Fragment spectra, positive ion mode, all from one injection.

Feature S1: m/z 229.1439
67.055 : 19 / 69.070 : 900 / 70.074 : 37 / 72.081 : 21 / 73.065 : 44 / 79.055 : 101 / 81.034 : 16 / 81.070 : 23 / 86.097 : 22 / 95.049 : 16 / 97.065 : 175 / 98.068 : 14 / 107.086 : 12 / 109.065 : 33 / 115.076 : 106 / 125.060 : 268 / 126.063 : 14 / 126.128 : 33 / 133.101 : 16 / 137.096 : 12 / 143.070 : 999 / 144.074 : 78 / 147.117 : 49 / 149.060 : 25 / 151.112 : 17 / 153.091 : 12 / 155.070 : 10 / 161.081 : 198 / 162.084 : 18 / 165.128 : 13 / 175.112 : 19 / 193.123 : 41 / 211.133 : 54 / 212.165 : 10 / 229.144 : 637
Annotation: The ion is C12H21O4+. Observed at 189 s.
Peak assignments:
- 69.070 = C5H9+ (loss of C7H12O4)
- 73.065 = C4H9O+ (loss of C8H12O3)
- 79.055 = C6H7+ (loss of C6H14O4)
- 97.065 = C6H9O+ (loss of C6H12O3)
- 115.076 = C6H11O2+ (loss of C6H10O2)
- 125.060 = C7H9O2+ (loss of C5H12O2)
- 143.070 = C7H11O3+ (loss of C5H10O)
- 147.117 = C11H15+ (loss of CH6O4)
- 161.081 = C7H13O4+ (loss of C5H8)
- 193.123 = C12H17O2+ (loss of 2 H2O)
- 211.133 = C12H19O3+ (loss of H2O)
- 229.144 = C12H21O4+ (precursor)

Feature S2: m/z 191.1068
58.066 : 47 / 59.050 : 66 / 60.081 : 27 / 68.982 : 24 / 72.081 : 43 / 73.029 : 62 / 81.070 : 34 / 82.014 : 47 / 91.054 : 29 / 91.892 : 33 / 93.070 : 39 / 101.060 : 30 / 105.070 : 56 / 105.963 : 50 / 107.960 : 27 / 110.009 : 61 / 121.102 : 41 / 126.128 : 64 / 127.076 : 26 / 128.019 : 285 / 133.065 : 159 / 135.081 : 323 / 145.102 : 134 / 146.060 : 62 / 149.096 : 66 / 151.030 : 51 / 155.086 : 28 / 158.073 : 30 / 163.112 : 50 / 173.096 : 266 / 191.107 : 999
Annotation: The ion is C12H15O2+. Observed at 168 s.
Peak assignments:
- 59.050 = C3H7O+ (loss of C9H8O)
- 73.029 = C3H5O2+ (loss of C9H10)
- 81.070 = C6H9+ (loss of C6H6O2)
- 91.054 = C7H7+ (loss of C5H8O2)
- 93.070 = C7H9+ (loss of C5H6O2)
- 101.060 = C5H9O2+ (loss of C7H6)
- 105.070 = C8H9+ (loss of C4H6O2)
- 121.102 = C9H13+ (loss of C3H2O2)
- 127.076 = C7H11O2+ (loss of C5H4)
- 133.065 = C9H9O+ (loss of C3H6O)
- 135.081 = C9H11O+ (loss of C3H4O)
- 145.102 = C11H13+ (loss of CH2O2)
- 149.096 = C10H13O+ (loss of C2H2O)
- 155.086 = C12H11+ (loss of 2 H2O)
- 163.112 = C11H15O+ (loss of CO)
- 173.096 = C12H13O+ (loss of H2O)
- 191.107 = C12H15O2+ (precursor)

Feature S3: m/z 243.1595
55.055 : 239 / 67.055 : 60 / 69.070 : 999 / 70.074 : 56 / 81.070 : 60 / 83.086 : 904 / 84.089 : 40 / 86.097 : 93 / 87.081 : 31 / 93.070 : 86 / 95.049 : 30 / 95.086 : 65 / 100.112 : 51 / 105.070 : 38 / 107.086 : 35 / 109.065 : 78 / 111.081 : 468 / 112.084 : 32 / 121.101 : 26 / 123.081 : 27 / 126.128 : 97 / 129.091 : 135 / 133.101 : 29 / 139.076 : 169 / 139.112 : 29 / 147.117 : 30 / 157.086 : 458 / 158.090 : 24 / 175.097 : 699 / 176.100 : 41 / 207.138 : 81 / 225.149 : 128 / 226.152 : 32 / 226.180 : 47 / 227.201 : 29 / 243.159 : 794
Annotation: The ion is C13H23O4+. Observed at 208 s.
Peak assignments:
- 55.055 = C4H7+ (loss of C9H16O4)
- 67.055 = C5H7+ (loss of C8H16O4)
- 69.070 = C5H9+ (loss of C8H14O4)
- 81.070 = C6H9+ (loss of C7H14O4)
- 83.086 = C6H11+ (loss of C7H12O4)
- 93.070 = C7H9+ (loss of C6H14O4)
- 95.086 = C7H11+ (loss of C6H12O4)
- 109.065 = C7H9O+ (loss of C6H14O3)
- 111.081 = C7H11O+ (loss of C6H12O3)
- 129.091 = C7H13O2+ (loss of C6H10O2)
- 139.076 = C8H11O2+ (loss of C5H12O2)
- 157.086 = C8H13O3+ (loss of C5H10O)
- 175.097 = C8H15O4+ (loss of C5H8)
- 207.138 = C13H19O2+ (loss of 2 H2O)
- 225.149 = C13H21O3+ (loss of H2O)
- 243.159 = C13H23O4+ (precursor)

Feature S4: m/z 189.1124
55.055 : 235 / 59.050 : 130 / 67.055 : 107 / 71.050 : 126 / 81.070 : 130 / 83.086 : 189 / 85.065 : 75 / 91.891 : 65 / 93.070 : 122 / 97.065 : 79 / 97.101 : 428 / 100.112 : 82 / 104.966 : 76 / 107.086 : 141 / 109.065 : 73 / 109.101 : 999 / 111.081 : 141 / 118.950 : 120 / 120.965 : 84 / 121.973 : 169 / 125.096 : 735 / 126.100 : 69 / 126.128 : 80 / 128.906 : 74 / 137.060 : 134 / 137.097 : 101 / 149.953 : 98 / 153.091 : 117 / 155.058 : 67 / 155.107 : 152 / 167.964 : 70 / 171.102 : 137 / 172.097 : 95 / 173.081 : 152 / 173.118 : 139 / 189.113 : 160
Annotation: The ion is C9H17O4+. Observed at 177 s.
Peak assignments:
- 55.055 = C4H7+ (loss of C5H10O4)
- 59.050 = C3H7O+ (loss of C6H10O3)
- 67.055 = C5H7+ (loss of C4H10O4)
- 71.050 = C4H7O+ (loss of C5H10O3)
- 81.070 = C6H9+ (loss of C3H8O4)
- 83.086 = C6H11+ (loss of C3H6O4)
- 85.065 = C5H9O+ (loss of C4H8O3)
- 93.070 = C7H9+ (loss of C2H8O4)
- 97.065 = C6H9O+ (loss of C3H8O3)
- 97.101 = C7H13+ (loss of C2H4O4)
- 107.086 = C8H11+ (loss of CH6O4)
- 109.065 = C7H9O+ (loss of C2H8O3)
- 109.101 = C8H13+ (loss of CH4O4)
- 111.081 = C7H11O+ (loss of C2H6O3)
- 125.096 = C8H13O+ (loss of CH2O2 + H2O)
- 137.060 = C8H9O2+ (loss of CH8O2)
- 153.091 = C9H13O2+ (loss of 2 H2O)
- 171.102 = C9H15O3+ (loss of H2O)
- 173.081 = C8H13O4+ (loss of CH4)
- 189.113 = C9H17O4+ (precursor)

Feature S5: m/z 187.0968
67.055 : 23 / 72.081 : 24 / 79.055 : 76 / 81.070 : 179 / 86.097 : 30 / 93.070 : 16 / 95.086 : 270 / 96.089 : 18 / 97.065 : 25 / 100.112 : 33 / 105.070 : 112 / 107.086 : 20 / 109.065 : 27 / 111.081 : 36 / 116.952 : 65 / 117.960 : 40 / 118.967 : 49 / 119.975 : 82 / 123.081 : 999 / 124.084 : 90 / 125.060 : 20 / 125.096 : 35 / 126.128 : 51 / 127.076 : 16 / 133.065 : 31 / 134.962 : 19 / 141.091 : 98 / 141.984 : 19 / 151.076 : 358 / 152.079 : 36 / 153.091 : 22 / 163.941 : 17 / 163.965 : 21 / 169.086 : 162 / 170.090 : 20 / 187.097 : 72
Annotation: Level 3: related to the [M+H]+ ion of Azelaic acid, O=C(O)CCCCCCCC(=O)O, with -H2 (-2.0157 Da). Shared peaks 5, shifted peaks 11. So [M+H]+ of C9H14O4. The formula is firmer than the structure. Observed at 172 s.
Peak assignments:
- 67.055 = C5H7+ (loss of C4H8O4)
- 79.055 = C6H7+ (loss of C3H8O4)
- 81.070 = C6H9+ (loss of C3H6O4)
- 93.070 = C7H9+ (loss of C2H6O4)
- 95.086 = C7H11+ (loss of C2H4O4)
- 105.070 = C8H9+ (loss of CH6O4)
- 107.086 = C8H11+ (loss of CH4O4)
- 109.065 = C7H9O+ (loss of C2H6O3)
- 111.081 = C7H11O+ (loss of C2H4O3)
- 123.081 = C8H11O+ (loss of CH2O2 + H2O)
- 125.096 = C8H13O+ (loss of CH2O3)
- 133.065 = C9H9O+ (loss of 3 H2O)
- 141.091 = C8H13O2+ (loss of CH2O2)
- 151.076 = C9H11O2+ (loss of 2 H2O)
- 169.086 = C9H13O3+ (loss of H2O)
- 187.097 = C9H15O4+ (precursor)

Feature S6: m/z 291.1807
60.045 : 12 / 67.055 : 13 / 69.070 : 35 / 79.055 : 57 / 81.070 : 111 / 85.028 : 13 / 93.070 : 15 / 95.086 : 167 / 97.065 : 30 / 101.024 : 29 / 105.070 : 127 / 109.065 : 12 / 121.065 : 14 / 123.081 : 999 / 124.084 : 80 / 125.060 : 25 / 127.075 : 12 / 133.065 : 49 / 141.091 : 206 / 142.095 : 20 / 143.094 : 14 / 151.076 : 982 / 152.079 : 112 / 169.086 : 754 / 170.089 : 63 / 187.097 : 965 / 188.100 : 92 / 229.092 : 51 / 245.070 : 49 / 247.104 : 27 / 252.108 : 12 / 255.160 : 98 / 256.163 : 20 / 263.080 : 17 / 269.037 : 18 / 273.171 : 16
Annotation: C14H27O6+; most likely C14H26O6 as [M+H]+. No structure assigned. Observed at 174 s.
Peak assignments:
- 79.055 = C6H7+
- 81.070 = C6H9+
- 95.086 = C7H11+ (loss of C7H16O6)
- 105.070 = C8H9+ (loss of C6H18O6)
- 123.081 = C8H11O+ (loss of C6H16O5)
- 133.065 = C9H9O+ (loss of C5H18O5)
- 141.091 = C8H13O2+ (loss of C6H14O4)
- 151.076 = C9H11O2+ (loss of C5H16O4)
- 187.097 = C9H15O4+ (loss of C5H12O2)
- 255.160 = C14H23O4+ (loss of 2 H2O)

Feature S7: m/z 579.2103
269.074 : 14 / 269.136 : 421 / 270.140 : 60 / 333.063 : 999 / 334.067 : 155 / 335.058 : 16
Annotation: No confident match or formula. Observed at 195 s.

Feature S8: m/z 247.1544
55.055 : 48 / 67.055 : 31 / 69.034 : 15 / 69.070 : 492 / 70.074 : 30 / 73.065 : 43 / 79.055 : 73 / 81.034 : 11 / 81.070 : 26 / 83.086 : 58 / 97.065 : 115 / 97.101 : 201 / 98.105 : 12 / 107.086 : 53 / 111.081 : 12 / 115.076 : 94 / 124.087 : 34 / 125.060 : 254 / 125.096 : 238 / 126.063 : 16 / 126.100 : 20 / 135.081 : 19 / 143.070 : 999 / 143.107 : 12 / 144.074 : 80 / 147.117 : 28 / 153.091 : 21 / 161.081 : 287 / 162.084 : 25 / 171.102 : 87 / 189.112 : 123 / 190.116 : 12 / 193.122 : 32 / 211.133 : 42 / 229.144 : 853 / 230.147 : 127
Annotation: C12H23O5+; most likely C12H22O5 as [M+H]+. No structure assigned. Observed at 191 s.
Peak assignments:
- 55.055 = C4H7+ (loss of C8H16O5)
- 69.070 = C5H9+ (loss of C7H14O5)
- 73.065 = C4H9O+ (loss of C8H14O4)
- 79.055 = C6H7+ (loss of C6H16O5)
- 83.086 = C6H11+ (loss of C6H12O5)
- 97.065 = C6H9O+ (loss of C6H14O4)
- 97.101 = C7H13+ (loss of C5H10O5)
- 107.086 = C8H11+ (loss of C4H12O5)
- 115.076 = C6H11O2+ (loss of C6H12O3)
- 125.060 = C7H9O2+ (loss of C5H14O3)
- 125.096 = C8H13O+ (loss of C4H10O4)
- 143.070 = C7H11O3+ (loss of C5H12O2)
- 161.081 = C7H13O4+ (loss of C5H10O)
- 171.102 = C9H15O3+ (loss of C3H8O2)
- 189.112 = C9H17O4+ (loss of C3H6O)
- 211.133 = C12H19O3+ (loss of 2 H2O)
- 229.144 = C12H21O4+ (loss of H2O)
Candidates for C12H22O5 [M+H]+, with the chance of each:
- 0.15 CC(C)(CO)COC(=O)CCCCCC(=O)O (in silico)
- 0.14 7-(5-hydroxypentoxy)-7-oxoheptanoic acid, O=C(O)CCCCCC(=O)OCCCCCO
- 0.71 none of these

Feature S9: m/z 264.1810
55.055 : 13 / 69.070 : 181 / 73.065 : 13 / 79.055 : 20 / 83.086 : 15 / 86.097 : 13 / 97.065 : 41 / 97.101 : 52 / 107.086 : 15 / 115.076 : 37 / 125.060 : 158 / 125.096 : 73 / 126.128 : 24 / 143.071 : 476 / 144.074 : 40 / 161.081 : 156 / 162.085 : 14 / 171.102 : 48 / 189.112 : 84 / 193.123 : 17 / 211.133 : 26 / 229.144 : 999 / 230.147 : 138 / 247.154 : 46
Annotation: C12H26NO5+; most likely C12H22O5 as [M+NH4]+. No structure assigned. Observed at 191 s.
Peak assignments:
- 69.070 = C5H9+ (loss of C7H17NO5)
- 97.065 = C6H9O+ (loss of C6H17NO4)
- 97.101 = C7H13+ (loss of C5H13NO5)
- 125.060 = C7H9O2+ (loss of C5H17NO3)
- 125.096 = C8H13O+ (loss of C4H13NO4)
- 143.071 = C7H11O3+ (loss of C5H15NO2)
- 161.081 = C7H13O4+ (loss of C5H13NO)
- 171.102 = C9H15O3+ (loss of C3H11NO2)
- 189.112 = C9H17O4+ (loss of C3H9NO)
- 229.144 = C12H21O4+ (loss of H2O + NH3)
- 247.154 = C12H23O5+ (loss of NH3)
Candidates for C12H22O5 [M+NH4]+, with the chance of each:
- 0.14 9-(3-hydroxypropoxy)-9-oxononanoic acid, O=C(O)CCCCCCCC(=O)OCCCO
- 0.08 9-(2-hydroxypropoxy)-9-oxononanoic acid, CC(O)COC(=O)CCCCCCCC(=O)O
- 0.78 none of these

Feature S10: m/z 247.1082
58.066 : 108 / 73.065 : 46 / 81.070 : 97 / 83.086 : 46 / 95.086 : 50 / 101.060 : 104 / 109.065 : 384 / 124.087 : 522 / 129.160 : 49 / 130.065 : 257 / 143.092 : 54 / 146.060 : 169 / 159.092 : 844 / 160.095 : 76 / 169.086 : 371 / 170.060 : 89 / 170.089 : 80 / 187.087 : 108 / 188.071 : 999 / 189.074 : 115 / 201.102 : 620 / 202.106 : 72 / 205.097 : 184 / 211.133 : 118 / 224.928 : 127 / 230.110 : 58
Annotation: C13H14N2O3, [M+H]+: N-Acetyltryptophan or an isomer (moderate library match). CC(=O)NC(Cc1c[nH]c2ccccc12)C(=O)O. Observed at 163 s.
Peak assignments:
- 130.065 = C9H8N+ (loss of C4H7NO3)
- 146.060 = C9H8NO+ (loss of C4H7NO2)
- 159.092 = C10H11N2+ (loss of C3H4O3)
- 170.060 = C11H8NO+ (loss of C2H7NO2)
- 187.087 = C11H11N2O+ (loss of C2H4O2)
- 188.071 = C11H10NO2+ (loss of C2H5NO)
- 201.102 = C12H13N2O+ (loss of CH2O2)
- 205.097 = C11H13N2O2+ (loss of C2H2O)

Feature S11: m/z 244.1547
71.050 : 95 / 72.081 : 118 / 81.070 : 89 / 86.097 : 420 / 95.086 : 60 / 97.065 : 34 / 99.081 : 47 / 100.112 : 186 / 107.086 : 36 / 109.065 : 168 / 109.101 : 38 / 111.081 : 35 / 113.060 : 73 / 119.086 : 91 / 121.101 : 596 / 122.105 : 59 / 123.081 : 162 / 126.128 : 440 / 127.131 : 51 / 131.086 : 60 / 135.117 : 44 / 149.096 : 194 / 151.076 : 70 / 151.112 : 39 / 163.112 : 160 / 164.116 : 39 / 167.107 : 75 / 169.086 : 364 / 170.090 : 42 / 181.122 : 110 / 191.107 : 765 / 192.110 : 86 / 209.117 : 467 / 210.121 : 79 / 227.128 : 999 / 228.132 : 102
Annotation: The ion is C12H22NO4+. Observed at 192 s.
Peak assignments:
- 71.050 = C4H7O+ (loss of C8H15NO3)
- 81.070 = C6H9+ (loss of C6H13NO4)
- 95.086 = C7H11+ (loss of C5H11NO4)
- 99.081 = C6H11O+ (loss of C6H11NO3)
- 109.065 = C7H9O+ (loss of C5H13NO3)
- 113.060 = C6H9O2+ (loss of C6H13NO2)
- 119.086 = C9H11+ (loss of C3H11NO4)
- 121.101 = C9H13+ (loss of C3H9NO4)
- 123.081 = C8H11O+ (loss of C4H11NO3)
- 131.086 = C10H11+ (loss of C2H11NO4)
- 135.117 = C10H15+ (loss of C2H7NO4)
- 149.096 = C10H13O+ (loss of C2H9NO3)
- 151.076 = C9H11O2+ (loss of C3H11NO2)
- 163.112 = C11H15O+ (loss of CH7NO3)
- 167.107 = C10H15O2+ (loss of C2H7NO2)
- 169.086 = C9H13O3+ (loss of C3H9NO)
- 181.122 = C11H17O2+ (loss of CH5NO2)
- 191.107 = C12H15O2+ (loss of 2 H2O + NH3)
- 209.117 = C12H17O3+ (loss of H2O + NH3)
- 227.128 = C12H19O4+ (loss of NH3)

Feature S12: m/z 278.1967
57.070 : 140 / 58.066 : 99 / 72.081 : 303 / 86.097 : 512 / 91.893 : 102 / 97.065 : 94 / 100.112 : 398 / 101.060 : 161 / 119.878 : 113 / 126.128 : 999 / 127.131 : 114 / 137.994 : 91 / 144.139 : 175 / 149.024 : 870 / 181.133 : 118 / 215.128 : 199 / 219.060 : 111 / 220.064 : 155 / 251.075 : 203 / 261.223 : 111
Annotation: The ion is C13H28NO5+. Observed at 176 s.
Peak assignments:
- 57.070 = C4H9+
- 97.065 = C6H9O+ (loss of C7H19NO4)
- 101.060 = C5H9O2+ (loss of C8H19NO3)
- 215.128 = C11H19O4+ (loss of C2H9NO)

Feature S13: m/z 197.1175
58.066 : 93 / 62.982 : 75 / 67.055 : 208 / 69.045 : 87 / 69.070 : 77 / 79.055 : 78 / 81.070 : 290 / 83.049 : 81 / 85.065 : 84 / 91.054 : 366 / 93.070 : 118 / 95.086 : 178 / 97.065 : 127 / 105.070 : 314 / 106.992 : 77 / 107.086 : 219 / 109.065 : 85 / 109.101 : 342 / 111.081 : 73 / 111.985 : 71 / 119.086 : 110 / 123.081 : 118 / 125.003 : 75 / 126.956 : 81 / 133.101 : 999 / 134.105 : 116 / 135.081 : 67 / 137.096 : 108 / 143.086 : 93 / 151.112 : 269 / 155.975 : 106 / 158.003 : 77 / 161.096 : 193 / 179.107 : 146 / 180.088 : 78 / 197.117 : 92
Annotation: The ion is C11H17O3+. Observed at 189 s.
Peak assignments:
- 67.055 = C5H7+ (loss of C6H10O3)
- 69.070 = C5H9+ (loss of C6H8O3)
- 79.055 = C6H7+ (loss of C5H10O3)
- 81.070 = C6H9+ (loss of C5H8O3)
- 83.049 = C5H7O+ (loss of C6H10O2)
- 85.065 = C5H9O+ (loss of C6H8O2)
- 91.054 = C7H7+ (loss of C4H10O3)
- 93.070 = C7H9+ (loss of C4H8O3)
- 95.086 = C7H11+ (loss of C4H6O3)
- 97.065 = C6H9O+ (loss of C5H8O2)
- 105.070 = C8H9+ (loss of C3H8O3)
- 107.086 = C8H11+ (loss of C3H6O3)
- 109.065 = C7H9O+ (loss of C4H8O2)
- 109.101 = C8H13+ (loss of C3H4O3)
- 111.081 = C7H11O+ (loss of C4H6O2)
- 119.086 = C9H11+ (loss of C2H6O3)
- 123.081 = C8H11O+ (loss of C3H6O2)
- 133.101 = C10H13+ (loss of CH2O2 + H2O)
- 135.081 = C9H11O+ (loss of C2H6O2)
- 137.096 = C9H13O+ (loss of C2H4O2)
- 143.086 = C11H11+ (loss of 3 H2O)
- 151.112 = C10H15O+ (loss of CH2O2)
- 161.096 = C11H13O+ (loss of 2 H2O)
- 179.107 = C11H15O2+ (loss of H2O)
- 197.117 = C11H17O3+ (precursor)
Candidates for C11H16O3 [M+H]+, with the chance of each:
- 0.26 Loliolide, CC1(C)CC(O)CC2(C)OC(=O)C=C12
- 0.04 1-oxacyclododec-9-ene-2,12-dione, O=C1CC=CCCCCCCC(=O)O1
- 0.70 none of these

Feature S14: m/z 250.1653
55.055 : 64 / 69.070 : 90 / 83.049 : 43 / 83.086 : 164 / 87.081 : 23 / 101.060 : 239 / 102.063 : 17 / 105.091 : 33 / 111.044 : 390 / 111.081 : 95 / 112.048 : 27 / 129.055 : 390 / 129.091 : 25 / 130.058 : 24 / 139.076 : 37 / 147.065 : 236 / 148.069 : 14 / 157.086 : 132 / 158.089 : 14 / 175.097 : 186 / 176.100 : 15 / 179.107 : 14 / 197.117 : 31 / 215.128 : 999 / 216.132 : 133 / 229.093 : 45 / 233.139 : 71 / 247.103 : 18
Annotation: The ion is C11H24NO5+. Observed at 175 s.
Peak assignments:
- 55.055 = C4H7+ (loss of C7H17NO5)
- 69.070 = C5H9+ (loss of C6H15NO5)
- 83.049 = C5H7O+ (loss of C6H17NO4)
- 83.086 = C6H11+ (loss of C5H13NO5)
- 101.060 = C5H9O2+ (loss of C6H15NO3)
- 111.044 = C6H7O2+ (loss of C5H17NO3)
- 111.081 = C7H11O+ (loss of C4H13NO4)
- 129.055 = C6H9O3+ (loss of C5H15NO2)
- 147.065 = C6H11O4+ (loss of C5H13NO)
- 157.086 = C8H13O3+ (loss of C3H11NO2)
- 175.097 = C8H15O4+ (loss of C3H9NO)
- 215.128 = C11H19O4+ (loss of H2O + NH3)
- 233.139 = C11H21O5+ (loss of NH3)

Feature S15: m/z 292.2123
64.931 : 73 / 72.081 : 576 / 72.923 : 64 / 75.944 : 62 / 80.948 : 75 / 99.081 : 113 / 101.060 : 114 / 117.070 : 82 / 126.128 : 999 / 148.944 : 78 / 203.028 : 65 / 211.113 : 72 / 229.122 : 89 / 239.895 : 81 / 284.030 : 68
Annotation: The ion is C14H30NO5+. Observed at 191 s.
Peak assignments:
- 72.081 = C4H10N+
- 99.081 = C6H11O+ (loss of C8H19NO4)
- 101.060 = C5H9O2+ (loss of C9H21NO3)
- 117.070 = C9H9+ (loss of C5H21NO5)
- 126.128 = C8H16N+ (loss of C6H14O5)

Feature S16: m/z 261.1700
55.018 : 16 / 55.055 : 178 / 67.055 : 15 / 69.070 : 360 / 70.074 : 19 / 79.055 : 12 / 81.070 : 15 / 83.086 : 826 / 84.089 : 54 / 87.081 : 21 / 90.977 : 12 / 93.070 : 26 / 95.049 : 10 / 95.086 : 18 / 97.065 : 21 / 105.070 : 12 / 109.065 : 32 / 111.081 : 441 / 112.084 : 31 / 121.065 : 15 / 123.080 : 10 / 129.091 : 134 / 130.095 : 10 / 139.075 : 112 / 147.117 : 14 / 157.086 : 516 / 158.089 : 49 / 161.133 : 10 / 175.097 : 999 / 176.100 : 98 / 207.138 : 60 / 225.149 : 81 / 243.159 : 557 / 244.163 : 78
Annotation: C13H25O5+; most likely C13H24O5 as [M+H]+. No structure assigned. Observed at 207 s.
Peak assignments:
- 55.055 = C4H7+
- 69.070 = C5H9+ (loss of C8H16O5)
- 83.086 = C6H11+ (loss of C7H14O5)
- 111.081 = C7H11O+ (loss of C6H14O4)
- 129.091 = C7H13O2+ (loss of C6H12O3)
- 139.075 = C8H11O2+ (loss of C5H14O3)
- 157.086 = C8H13O3+ (loss of C5H12O2)
- 175.097 = C8H15O4+ (loss of C5H10O)
- 207.138 = C13H19O2+ (loss of 3 H2O)
- 225.149 = C13H21O3+ (loss of 2 H2O)
- 243.159 = C13H23O4+ (loss of H2O)
Candidates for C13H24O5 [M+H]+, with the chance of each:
- 0.12 CC(C)(CO)COC(=O)CCCCCCC(=O)O (in silico)
- 0.06 8-(5-hydroxypentoxy)-8-oxooctanoic acid, O=C(O)CCCCCCC(=O)OCCCCCO
- 0.82 none of these

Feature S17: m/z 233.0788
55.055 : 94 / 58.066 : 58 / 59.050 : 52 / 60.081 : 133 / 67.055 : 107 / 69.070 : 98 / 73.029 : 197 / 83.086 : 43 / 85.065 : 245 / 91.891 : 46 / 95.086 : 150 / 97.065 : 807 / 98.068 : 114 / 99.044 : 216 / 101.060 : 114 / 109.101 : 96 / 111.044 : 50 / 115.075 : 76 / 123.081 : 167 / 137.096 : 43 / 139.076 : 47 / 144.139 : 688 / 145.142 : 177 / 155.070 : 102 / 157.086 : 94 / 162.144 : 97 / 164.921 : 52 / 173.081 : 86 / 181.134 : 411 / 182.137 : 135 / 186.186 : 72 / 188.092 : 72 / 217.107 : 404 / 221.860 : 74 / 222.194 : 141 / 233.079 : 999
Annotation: C11H14NaO4+; most likely C11H14O4 as [M+Na]+. No structure assigned. Another ion of the same compound would help confirm this. Observed at 183 s.
Peak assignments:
- 55.055 = C4H7+ (loss of C7H7NaO4)
- 59.050 = C3H7O+ (loss of C8H7NaO3)
- 67.055 = C5H7+ (loss of C6H7NaO4)
- 69.070 = C5H9+ (loss of C6H5NaO4)
- 73.029 = C3H5O2+ (loss of C8H9NaO2)
- 83.086 = C6H11+ (loss of C5H3NaO4)
- 85.065 = C5H9O+ (loss of C6H5NaO3)
- 95.086 = C7H11+ (loss of C4H3NaO4)
- 97.065 = C6H9O+ (loss of C5H5NaO3)
- 99.044 = C5H7O2+ (loss of C6H7NaO2)
- 101.060 = C5H9O2+ (loss of C6H5NaO2)
- 109.101 = C8H13+ (loss of C3HNaO4)
- 111.044 = C6H7O2+ (loss of C5H7NaO2)
- 115.075 = C6H11O2+ (loss of C5H3NaO2)
- 123.081 = C8H11O+ (loss of C3H3NaO3)
- 137.096 = C9H13O+ (loss of C2HNaO3)
- 139.076 = C8H11O2+ (loss of C3H3NaO2)
- 155.070 = C8H11O3+ (loss of C3H3NaO)
- 157.086 = C8H13O3+ (loss of C3HNaO)
- 173.081 = C8H13O4+ (loss of C3HNa)
- 233.079 = C11H14NaO4+ (precursor)

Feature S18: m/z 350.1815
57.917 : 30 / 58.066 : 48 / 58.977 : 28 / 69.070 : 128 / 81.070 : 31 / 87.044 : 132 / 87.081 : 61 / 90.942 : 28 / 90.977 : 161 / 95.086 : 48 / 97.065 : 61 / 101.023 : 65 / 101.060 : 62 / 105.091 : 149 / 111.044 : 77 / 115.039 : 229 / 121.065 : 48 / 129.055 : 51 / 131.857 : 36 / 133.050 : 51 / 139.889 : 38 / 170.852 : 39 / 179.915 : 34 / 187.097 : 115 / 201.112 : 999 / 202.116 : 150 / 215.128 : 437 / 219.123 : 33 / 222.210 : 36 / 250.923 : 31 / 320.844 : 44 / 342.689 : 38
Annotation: C15H28NO8+; most likely C15H24O8 as [M+NH4]+. No structure assigned. Observed at 200 s.
Peak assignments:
- 69.070 = C5H9+
- 87.044 = C4H7O2+
- 87.081 = C5H11O+
- 95.086 = C7H11+
- 97.065 = C6H9O+
- 101.023 = C4H5O3+
- 101.060 = C5H9O2+
- 105.091 = C5H13O2+
- 111.044 = C6H7O2+
- 115.039 = C5H7O3+
- 121.065 = C8H9O+
- 129.055 = C6H9O3+
- 133.050 = C5H9O4+
- 187.097 = C9H15O4+ (loss of C6H13NO4)
- 201.112 = C10H17O4+ (loss of C5H11NO4)
- 215.128 = C11H19O4+ (loss of C4H9NO4)
Candidates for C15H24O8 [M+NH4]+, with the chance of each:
- 0.09 CC(C)(COC(=O)CCCC(=O)O)COC(=O)CCCC(=O)O (in silico)
- 0.04 COC(=O)CCC(=O)OCC(C)(C)COC(=O)CCC(=O)OC (in silico)
- 0.87 none of these

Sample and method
Source: Mus musculus
Instrument: Q Exactive
This injection: method: C18 positive mode DDA Q Exactive; material: serum
Data set: Maternal Infant Mouse Antibiotics
Keywords: antibiotics, milk
